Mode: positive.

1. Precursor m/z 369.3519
81.070,224 C6H9+; 83.086,143 C6H11+; 95.086,291 C7H11+; 109.101,269 C8H13+; 135.117,251 C10H15+; 147.117,410 C11H15+; 149.133,153 C11H17+; 161.132,375 C12H17+; 175.149,155 C13H19+; 369.351,999 precursor
Ion formula C27H45+; adduct and structure open. Likely class: Steroids and steroid derivatives. Observed at 10.5 min.

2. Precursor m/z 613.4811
81.070,776 C6H9+; 95.086,809 C7H11+; 107.086,526 C8H11+; 109.101,680 C8H13+; 121.101,581 C9H13+; 123.044,999 C7H7O2+; 191.180,480 C14H23+; 331.227,521 C21H31O3+; 349.237,635 C21H33O4+; 613.482,842 precursor
Ion formula C37H66NaO5+; adduct and structure open. Another ion of the same compound would help confirm this. Observed at 10.8 min.

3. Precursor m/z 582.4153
69.070,196 C5H9+; 81.070,205 C6H9+; 83.086,128 C6H11+; 86.060,500 C4H8NO+; 95.086,240 C7H11+; 109.101,136 C8H13+; 133.101,126 C10H13+; 288.159,145 C17H22NO3+; 294.279,999 C19H36NO+; 582.415,605 precursor
Tentative composition C36H56NO5+. Observed at 9.1 min.

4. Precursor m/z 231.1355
56.050,157 C3H6N+; 110.071,161 C5H8N3+; 122.071,223 C6H8N3+; 148.087,236 C8H10N3+ (loss of C3H5N3); 149.082,324 C7H9N4+ (loss of C4H6N2); 163.098,174 C8H11N4+ (loss of C3H4N2); 174.128,248; 189.114,340 C10H13N4+ (loss of CH2N2); 190.109,545 C9H12N5+ (loss of C2H3N); 231.136,999 precursor
Ion formula C11H15N6+; adduct and structure open. Another ion of the same compound would help confirm this. Observed at 11.6 min.

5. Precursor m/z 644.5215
67.054,67 C5H7+; 81.070,71 C6H9+; 95.086,77 C7H11+; 109.101,133 C8H13+; 262.253,63 C18H32N+; 313.274,88 C19H37O3+; 339.251,340 C18H36NaO4+; 371.243,72; 467.373,111 C28H51O5+; 644.524,999 precursor
Ion formula C38H71NNaO5+; adduct and structure open. Another ion of the same compound would help confirm this. Observed at 9.6 min.

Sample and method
Instrument: Q Exactive
Study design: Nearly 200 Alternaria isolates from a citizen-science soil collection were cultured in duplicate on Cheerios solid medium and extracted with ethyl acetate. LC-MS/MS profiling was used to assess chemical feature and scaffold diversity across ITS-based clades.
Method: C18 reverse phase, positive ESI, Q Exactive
Run type: pooled QC
Study: Chemical and Genetic Fungal Diversity
Keywords: LCMS, ALTERNARIA
MassIVE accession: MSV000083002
